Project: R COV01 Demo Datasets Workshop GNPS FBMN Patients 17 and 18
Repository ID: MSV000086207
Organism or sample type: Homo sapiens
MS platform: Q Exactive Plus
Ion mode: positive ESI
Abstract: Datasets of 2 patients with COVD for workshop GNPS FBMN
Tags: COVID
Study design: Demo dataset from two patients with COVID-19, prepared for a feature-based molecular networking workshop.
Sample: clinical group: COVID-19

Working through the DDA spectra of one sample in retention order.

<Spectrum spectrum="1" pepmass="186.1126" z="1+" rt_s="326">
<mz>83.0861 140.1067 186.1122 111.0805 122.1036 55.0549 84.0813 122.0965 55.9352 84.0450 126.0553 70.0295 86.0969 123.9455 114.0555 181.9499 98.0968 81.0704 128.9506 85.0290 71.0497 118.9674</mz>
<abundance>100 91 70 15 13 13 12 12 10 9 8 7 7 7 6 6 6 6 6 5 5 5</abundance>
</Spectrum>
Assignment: Ion formula C9H16NO3+; adduct and structure open. Confidence 0.98.
Assigned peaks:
186.1122 C9H16NO3+ precursor
140.1067 C8H14NO+
126.0553 C6H8NO2+
122.0965 C8H12N+
114.0555 C5H8NO2+
111.0805 C7H11O+
98.0968 C6H12N+
86.0969 C5H12N+
85.0290 C4H5O2+
84.0813 C5H10N+
84.0450 C4H6NO+
83.0861 C6H11+
81.0704 C6H9+
71.0497 C4H7O+
70.0295 C3H4NO+
55.0549 C4H7+
Ranked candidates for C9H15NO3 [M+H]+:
N-[(3E)-hept-3-enoyl]glycine, CCCC=CCC(=O)NCC(=O)O (0.28)
none of these (0.72)

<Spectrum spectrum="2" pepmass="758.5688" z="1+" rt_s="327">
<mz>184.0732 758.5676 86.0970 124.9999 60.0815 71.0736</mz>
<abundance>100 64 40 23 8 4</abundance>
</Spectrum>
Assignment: Lipid: PC 34:2 (C42H80NO8P, [M+H]+). Sum composition; the individual chains are not resolved.
Assigned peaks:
758.5676 C42H81NO8P+ precursor
184.0732 C5H15NO4P+
124.9999 C2H6O4P+
86.0970 C5H12N+
60.0815 C3H10N+

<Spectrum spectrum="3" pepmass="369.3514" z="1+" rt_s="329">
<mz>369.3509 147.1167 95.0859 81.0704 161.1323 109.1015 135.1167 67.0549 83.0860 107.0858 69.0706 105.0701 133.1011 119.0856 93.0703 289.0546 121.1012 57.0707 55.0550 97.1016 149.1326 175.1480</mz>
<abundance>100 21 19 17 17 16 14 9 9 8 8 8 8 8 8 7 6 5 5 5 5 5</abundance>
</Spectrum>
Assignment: Ion formula C27H45+; adduct and structure open. Class: Steroids and steroid derivatives. Confidence 1.00.
Assigned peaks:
369.3509 C27H45+ precursor
175.1480 C13H19+
161.1323 C12H17+
149.1326 C11H17+
147.1167 C11H15+
135.1167 C10H15+
133.1011 C10H13+
121.1012 C9H13+
119.0856 C9H11+
109.1015 C8H13+
107.0858 C8H11+
105.0701 C8H9+
97.1016 C7H13+
95.0859 C7H11+
93.0703 C7H9+
83.0860 C6H11+
81.0704 C6H9+
69.0706 C5H9+
67.0549 C5H7+
57.0707 C4H9+
55.0550 C4H7+
Ranked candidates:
Cholestan-3-One, CC(C)CCCC(C)C1CCC2C3CCC4CC(=O)CCC4(C)C3CCC12C as [M+H-H2O]+ (0.18)
5-beta-cholestan-3-beta,6-beta-diol, CC(C)CCCC(C)C1CCC2C3CC(O)C4CC(O)CCC4(C)C3CCC12C as [M+H-2H2O]+ (0.07)
5beta-cholestane-3alpha,7alpha-diol, CC(C)CCCC(C)C1CCC2C3C(O)CC4CC(O)CCC4(C)C3CCC12C as [M+H-2H2O]+ (0.06)
5alpha-Hydroxycholesterol, CC(C)CCCC(C)C1CCC2C3CCC4(O)CC(O)CCC4(C)C3CCC12C as [M+H-2H2O]+ (0.06)
CC(C)CCCC(C)C1CCC2C3CCC4CC(O)CC(O)C4(C)C3CCC12C as [M+H-2H2O]+ (0.05)
none of these (0.58)

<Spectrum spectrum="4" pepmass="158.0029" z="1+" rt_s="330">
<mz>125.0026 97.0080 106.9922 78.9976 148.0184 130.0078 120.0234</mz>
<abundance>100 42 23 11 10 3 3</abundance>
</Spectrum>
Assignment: Unknown.

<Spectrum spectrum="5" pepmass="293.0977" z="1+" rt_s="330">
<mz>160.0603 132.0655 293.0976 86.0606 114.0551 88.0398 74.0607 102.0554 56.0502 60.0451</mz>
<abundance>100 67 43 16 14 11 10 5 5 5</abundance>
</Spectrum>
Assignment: Neutral formula C10H16N2O8 ([M+H]+); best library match EDTA, SMILES C(=O)(O)CN(CCN(CC(=O)O)CC(=O)O)CC(=O)O.
Assigned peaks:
293.0976 C10H17N2O8+ precursor
160.0603 C6H10NO4+
132.0655 C5H10NO3+
114.0551 C5H8NO2+
102.0554 C4H8NO2+
88.0398 C3H6NO2+
86.0606 C4H8NO+
74.0607 C3H8NO+
60.0451 C2H6NO+
56.0502 C3H6N+

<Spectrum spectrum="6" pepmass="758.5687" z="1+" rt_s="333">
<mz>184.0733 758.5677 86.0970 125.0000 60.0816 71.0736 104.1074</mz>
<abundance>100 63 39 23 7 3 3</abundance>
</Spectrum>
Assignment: phosphatidylcholine; PC 34:2; C42H80NO8P; [M+H]+.
Assigned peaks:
758.5677 C42H81NO8P+ precursor
184.0733 C5H15NO4P+
125.0000 C2H6O4P+
86.0970 C5H12N+
60.0816 C3H10N+

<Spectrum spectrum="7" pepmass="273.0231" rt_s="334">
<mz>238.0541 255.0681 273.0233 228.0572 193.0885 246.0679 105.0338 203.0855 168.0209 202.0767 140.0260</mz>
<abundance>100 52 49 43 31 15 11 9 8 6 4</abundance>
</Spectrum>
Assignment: Unassigned.

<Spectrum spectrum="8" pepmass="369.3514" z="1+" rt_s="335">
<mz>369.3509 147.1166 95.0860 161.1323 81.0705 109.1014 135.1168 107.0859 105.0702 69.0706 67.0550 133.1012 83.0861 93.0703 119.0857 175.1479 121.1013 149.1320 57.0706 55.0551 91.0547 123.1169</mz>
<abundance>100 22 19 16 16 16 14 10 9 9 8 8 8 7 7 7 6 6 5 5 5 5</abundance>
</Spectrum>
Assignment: Ion formula C27H45+; adduct and structure open. Confidence 1.00.
Assigned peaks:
369.3509 C27H45+ precursor
175.1479 C13H19+
161.1323 C12H17+
149.1320 C11H17+
147.1166 C11H15+
135.1168 C10H15+
133.1012 C10H13+
123.1169 C9H15+
121.1013 C9H13+
119.0857 C9H11+
109.1014 C8H13+
107.0859 C8H11+
105.0702 C8H9+
95.0860 C7H11+
93.0703 C7H9+
91.0547 C7H7+
83.0861 C6H11+
81.0705 C6H9+
69.0706 C5H9+
67.0550 C5H7+
57.0706 C4H9+
55.0551 C4H7+
Ranked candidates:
Cholestan-3-One, CC(C)CCCC(C)C1CCC2C3CCC4CC(=O)CCC4(C)C3CCC12C as [M+H-H2O]+ (0.18)
5-beta-cholestan-3-beta,6-beta-diol, CC(C)CCCC(C)C1CCC2C3CC(O)C4CC(O)CCC4(C)C3CCC12C as [M+H-2H2O]+ (0.07)
5beta-cholestane-3alpha,7alpha-diol, CC(C)CCCC(C)C1CCC2C3C(O)CC4CC(O)CCC4(C)C3CCC12C as [M+H-2H2O]+ (0.06)
5alpha-Hydroxycholesterol, CC(C)CCCC(C)C1CCC2C3CCC4(O)CC(O)CCC4(C)C3CCC12C as [M+H-2H2O]+ (0.06)
CC(C)CCCC(C)C1CCC2C3CCC4CC(O)CC(O)C4(C)C3CCC12C as [M+H-2H2O]+ (0.05)
none of these (0.58)

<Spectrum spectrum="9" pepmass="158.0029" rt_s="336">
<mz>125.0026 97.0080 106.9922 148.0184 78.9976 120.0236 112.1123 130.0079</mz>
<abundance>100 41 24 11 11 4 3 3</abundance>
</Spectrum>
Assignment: Not annotated.

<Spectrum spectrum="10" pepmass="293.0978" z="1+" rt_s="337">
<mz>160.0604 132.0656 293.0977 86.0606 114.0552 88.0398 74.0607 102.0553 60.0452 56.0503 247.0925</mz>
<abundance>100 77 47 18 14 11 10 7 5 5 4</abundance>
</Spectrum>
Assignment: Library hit: EDTA; C10H16N2O8; [M+H]+; O=C(O)CN(CCN(CC(=O)O)CC(=O)O)CC(=O)O.
Assigned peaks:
293.0977 C10H17N2O8+ precursor
247.0925 C9H15N2O6+
160.0604 C6H10NO4+
132.0656 C5H10NO3+
114.0552 C5H8NO2+
102.0553 C4H8NO2+
88.0398 C3H6NO2+
86.0606 C4H8NO+
74.0607 C3H8NO+
60.0452 C2H6NO+
56.0503 C3H6N+

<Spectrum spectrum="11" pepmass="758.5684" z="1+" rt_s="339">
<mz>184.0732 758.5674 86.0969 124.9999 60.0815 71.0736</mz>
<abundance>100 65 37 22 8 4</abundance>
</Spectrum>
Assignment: [M+H]+ of PC 34:2, C42H80NO8P (rule-based lipid annotation).
Assigned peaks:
758.5674 C42H81NO8P+ precursor
184.0732 C5H15NO4P+
124.9999 C2H6O4P+
86.0969 C5H12N+
60.0815 C3H10N+

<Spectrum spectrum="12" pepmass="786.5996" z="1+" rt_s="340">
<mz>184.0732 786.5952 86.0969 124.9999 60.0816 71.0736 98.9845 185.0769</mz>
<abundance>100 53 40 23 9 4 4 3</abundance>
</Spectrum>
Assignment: PC 36:2, C44H84NO8P, [M+H]+; phosphatidylcholine by its class-specific fragments.
Assigned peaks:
786.5952 C44H85NO8P+ precursor
184.0732 C5H15NO4P+
124.9999 C2H6O4P+
86.0969 C5H12N+
60.0816 C3H10N+

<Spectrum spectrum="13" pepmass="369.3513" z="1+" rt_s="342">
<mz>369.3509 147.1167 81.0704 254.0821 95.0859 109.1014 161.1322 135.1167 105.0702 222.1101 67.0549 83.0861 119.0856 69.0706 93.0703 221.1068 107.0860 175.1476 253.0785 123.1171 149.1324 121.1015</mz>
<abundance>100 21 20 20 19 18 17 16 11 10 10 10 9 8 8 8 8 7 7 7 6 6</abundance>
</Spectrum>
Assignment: Ion formula C27H45+; adduct and structure open. Confidence 1.00.
Assigned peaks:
369.3509 C27H45+ precursor
161.1322 C12H17+
149.1324 C11H17+
147.1167 C11H15+
135.1167 C10H15+
123.1171 C9H15+
121.1015 C9H13+
119.0856 C9H11+
109.1014 C8H13+
107.0860 C8H11+
105.0702 C8H9+
95.0859 C7H11+
93.0703 C7H9+
83.0861 C6H11+
81.0704 C6H9+
69.0706 C5H9+
67.0549 C5H7+
Ranked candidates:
Cholestan-3-One, CC(C)CCCC(C)C1CCC2C3CCC4CC(=O)CCC4(C)C3CCC12C as [M+H-H2O]+ (0.18)
5-beta-cholestan-3-beta,6-beta-diol, CC(C)CCCC(C)C1CCC2C3CC(O)C4CC(O)CCC4(C)C3CCC12C as [M+H-2H2O]+ (0.07)
5beta-cholestane-3alpha,7alpha-diol, CC(C)CCCC(C)C1CCC2C3C(O)CC4CC(O)CCC4(C)C3CCC12C as [M+H-2H2O]+ (0.06)
5alpha-Hydroxycholesterol, CC(C)CCCC(C)C1CCC2C3CCC4(O)CC(O)CCC4(C)C3CCC12C as [M+H-2H2O]+ (0.06)
CC(C)CCCC(C)C1CCC2C3CCC4CC(O)CC(O)C4(C)C3CCC12C as [M+H-2H2O]+ (0.05)
none of these (0.58)

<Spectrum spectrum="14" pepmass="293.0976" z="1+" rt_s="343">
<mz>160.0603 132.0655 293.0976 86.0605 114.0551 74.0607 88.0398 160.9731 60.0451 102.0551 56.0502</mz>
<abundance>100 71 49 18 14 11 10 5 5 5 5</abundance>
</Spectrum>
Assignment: [M+H]+ of EDTA (C10H16N2O8); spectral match. O=C(O)CN(CCN(CC(=O)O)CC(=O)O)CC(=O)O.
Assigned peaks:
293.0976 C10H17N2O8+ precursor
160.0603 C6H10NO4+
132.0655 C5H10NO3+
114.0551 C5H8NO2+
102.0551 C4H8NO2+
88.0398 C3H6NO2+
86.0605 C4H8NO+
74.0607 C3H8NO+
60.0451 C2H6NO+
56.0502 C3H6N+

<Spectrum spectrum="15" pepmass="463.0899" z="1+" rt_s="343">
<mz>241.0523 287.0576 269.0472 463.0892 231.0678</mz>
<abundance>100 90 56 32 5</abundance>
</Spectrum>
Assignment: [M+H]+ of C21H19ClN2O8: Oxazepam glucuronide, O=C1Nc2ccc(Cl)cc2C(c2ccccc2)=NC1OC1OC(C(=O)O)C(O)C(O)C1O, or an isomer much like it. Confidence 0.94.
Ranked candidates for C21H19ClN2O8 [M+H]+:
Oxazepam glucuronide, O=C1Nc2ccc(Cl)cc2C(c2ccccc2)=NC1OC1OC(C(=O)O)C(O)C(O)C1O (0.94)
none of these (0.06)

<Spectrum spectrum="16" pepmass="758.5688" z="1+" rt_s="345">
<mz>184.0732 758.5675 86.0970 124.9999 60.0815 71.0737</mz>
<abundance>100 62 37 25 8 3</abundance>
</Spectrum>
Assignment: Level 3: PC 34:2 | C42H80NO8P | [M+H]+.
Assigned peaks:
758.5675 C42H81NO8P+ precursor
184.0732 C5H15NO4P+
124.9999 C2H6O4P+
86.0970 C5H12N+
60.0815 C3H10N+

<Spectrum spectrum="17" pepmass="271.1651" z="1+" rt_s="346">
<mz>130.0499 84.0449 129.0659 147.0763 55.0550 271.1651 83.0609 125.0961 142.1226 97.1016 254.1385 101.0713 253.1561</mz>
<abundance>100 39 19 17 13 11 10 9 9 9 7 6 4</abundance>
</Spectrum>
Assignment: Ion C13H23N2O4+, likely [M+H]+ of C13H22N2O4; structure open. Confidence 0.92.
Assigned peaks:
271.1651 C13H23N2O4+ precursor
254.1385 C13H20NO4+
253.1561 C13H21N2O3+
147.0763 C5H11N2O3+
142.1226 C8H16NO+
130.0499 C5H8NO3+
129.0659 C5H9N2O2+
125.0961 C8H13O+
101.0713 C4H9N2O+
97.1016 C7H13+
84.0449 C4H6NO+
83.0609 C4H7N2+
55.0550 C4H7+

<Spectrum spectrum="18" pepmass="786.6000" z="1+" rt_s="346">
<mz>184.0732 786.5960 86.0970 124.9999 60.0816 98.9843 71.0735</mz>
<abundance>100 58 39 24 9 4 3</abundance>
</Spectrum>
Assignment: PC 36:2, C44H84NO8P, [M+H]+; phosphatidylcholine by its class-specific fragments.
Assigned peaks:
786.5960 C44H85NO8P+ precursor
184.0732 C5H15NO4P+
124.9999 C2H6O4P+
86.0970 C5H12N+
60.0816 C3H10N+

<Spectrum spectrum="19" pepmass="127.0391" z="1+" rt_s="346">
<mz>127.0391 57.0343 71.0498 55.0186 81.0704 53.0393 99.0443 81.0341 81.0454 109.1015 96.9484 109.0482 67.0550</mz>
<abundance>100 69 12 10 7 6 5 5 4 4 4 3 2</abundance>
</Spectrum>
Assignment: Ion formula C6H7O3+; adduct and structure open. Confidence 1.00.
Assigned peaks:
127.0391 C6H7O3+ precursor
99.0443 C5H7O2+
81.0341 C5H5O+
71.0498 C4H7O+
57.0343 C3H5O+
55.0186 C3H3O+
53.0393 C4H5+

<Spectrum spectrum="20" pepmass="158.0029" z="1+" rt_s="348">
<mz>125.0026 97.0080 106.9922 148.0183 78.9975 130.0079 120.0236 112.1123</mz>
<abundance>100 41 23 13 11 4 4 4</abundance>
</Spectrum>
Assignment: No confident match or formula.

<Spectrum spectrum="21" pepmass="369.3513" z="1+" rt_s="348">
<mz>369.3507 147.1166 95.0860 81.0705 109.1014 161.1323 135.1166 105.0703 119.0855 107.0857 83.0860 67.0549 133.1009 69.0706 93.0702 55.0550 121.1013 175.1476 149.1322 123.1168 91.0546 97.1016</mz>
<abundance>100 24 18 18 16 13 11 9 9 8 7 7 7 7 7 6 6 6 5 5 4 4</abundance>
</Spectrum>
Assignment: Ion formula C27H45+; adduct and structure open. Class: Steroids and steroid derivatives. Confidence 1.00.
Assigned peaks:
369.3507 C27H45+ precursor
161.1323 C12H17+
149.1322 C11H17+
147.1166 C11H15+
135.1166 C10H15+
133.1009 C10H13+
123.1168 C9H15+
121.1013 C9H13+
119.0855 C9H11+
109.1014 C8H13+
107.0857 C8H11+
105.0703 C8H9+
97.1016 C7H13+
95.0860 C7H11+
93.0702 C7H9+
91.0546 C7H7+
83.0860 C6H11+
81.0705 C6H9+
69.0706 C5H9+
67.0549 C5H7+
55.0550 C4H7+
Ranked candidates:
Cholestan-3-One, CC(C)CCCC(C)C1CCC2C3CCC4CC(=O)CCC4(C)C3CCC12C as [M+H-H2O]+ (0.18)
5-beta-cholestan-3-beta,6-beta-diol, CC(C)CCCC(C)C1CCC2C3CC(O)C4CC(O)CCC4(C)C3CCC12C as [M+H-2H2O]+ (0.07)
5beta-cholestane-3alpha,7alpha-diol, CC(C)CCCC(C)C1CCC2C3C(O)CC4CC(O)CCC4(C)C3CCC12C as [M+H-2H2O]+ (0.06)
5alpha-Hydroxycholesterol, CC(C)CCCC(C)C1CCC2C3CCC4(O)CC(O)CCC4(C)C3CCC12C as [M+H-2H2O]+ (0.06)
CC(C)CCCC(C)C1CCC2C3CCC4CC(O)CC(O)C4(C)C3CCC12C as [M+H-2H2O]+ (0.05)
none of these (0.58)

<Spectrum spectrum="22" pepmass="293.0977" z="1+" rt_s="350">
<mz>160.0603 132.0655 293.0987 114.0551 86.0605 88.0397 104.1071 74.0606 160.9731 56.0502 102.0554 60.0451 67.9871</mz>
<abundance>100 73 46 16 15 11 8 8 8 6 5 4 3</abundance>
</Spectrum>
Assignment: [M+H]+ of EDTA (C10H16N2O8); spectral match. O=C(O)CN(CCN(CC(=O)O)CC(=O)O)CC(=O)O.
Assigned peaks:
293.0987 C10H17N2O8+ precursor
160.0603 C6H10NO4+
132.0655 C5H10NO3+
114.0551 C5H8NO2+
102.0554 C4H8NO2+
88.0397 C3H6NO2+
86.0605 C4H8NO+
74.0606 C3H8NO+
60.0451 C2H6NO+
56.0502 C3H6N+

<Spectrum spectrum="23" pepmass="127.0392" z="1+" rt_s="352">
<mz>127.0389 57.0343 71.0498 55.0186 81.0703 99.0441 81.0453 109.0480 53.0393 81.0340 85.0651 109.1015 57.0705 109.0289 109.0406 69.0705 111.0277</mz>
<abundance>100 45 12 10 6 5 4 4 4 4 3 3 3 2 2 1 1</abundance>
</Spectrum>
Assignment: Ion formula C6H7O3+; adduct and structure open. Confidence 1.00.
Assigned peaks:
127.0389 C6H7O3+ precursor
109.0289 C6H5O2+
99.0441 C5H7O2+
81.0340 C5H5O+
71.0498 C4H7O+
57.0343 C3H5O+
55.0186 C3H3O+
53.0393 C4H5+

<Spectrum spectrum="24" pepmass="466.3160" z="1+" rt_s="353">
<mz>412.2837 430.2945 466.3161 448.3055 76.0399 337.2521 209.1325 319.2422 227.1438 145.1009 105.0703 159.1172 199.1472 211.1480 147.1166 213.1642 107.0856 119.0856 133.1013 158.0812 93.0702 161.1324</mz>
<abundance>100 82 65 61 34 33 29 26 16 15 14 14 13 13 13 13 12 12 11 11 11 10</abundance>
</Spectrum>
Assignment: Putatively glycocholic acid (C26H43NO6, [M+H]+): CC(CCC(=O)NCC(=O)O)C1CCC2C3C(O)CC4CC(O)CCC4(C)C3CC(O)C12C.
Assigned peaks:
466.3161 C26H44NO6+ precursor
412.2837 C23H40O6+•
319.2422 C24H31+
227.1438 C16H19O+
213.1642 C16H21+
211.1480 C16H19+
209.1325 C16H17+
161.1324 C12H17+
159.1172 C12H15+
158.0812 C7H12NO3+
147.1166 C11H15+
145.1009 C11H13+
133.1013 C10H13+
119.0856 C9H11+
107.0856 C8H11+
105.0703 C8H9+
93.0702 C7H9+
76.0399 C2H6NO2+

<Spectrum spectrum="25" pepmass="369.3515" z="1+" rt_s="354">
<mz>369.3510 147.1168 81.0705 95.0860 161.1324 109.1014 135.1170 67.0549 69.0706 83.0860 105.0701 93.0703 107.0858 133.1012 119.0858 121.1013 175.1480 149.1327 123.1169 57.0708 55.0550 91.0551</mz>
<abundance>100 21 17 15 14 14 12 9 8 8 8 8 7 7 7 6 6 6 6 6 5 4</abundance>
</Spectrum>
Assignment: Ion formula C27H45+; adduct and structure open. Confidence 1.00.
Assigned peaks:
369.3510 C27H45+ precursor
175.1480 C13H19+
161.1324 C12H17+
149.1327 C11H17+
147.1168 C11H15+
135.1170 C10H15+
133.1012 C10H13+
123.1169 C9H15+
121.1013 C9H13+
119.0858 C9H11+
109.1014 C8H13+
107.0858 C8H11+
105.0701 C8H9+
95.0860 C7H11+
93.0703 C7H9+
91.0551 C7H7+
83.0860 C6H11+
81.0705 C6H9+
69.0706 C5H9+
67.0549 C5H7+
57.0708 C4H9+
55.0550 C4H7+
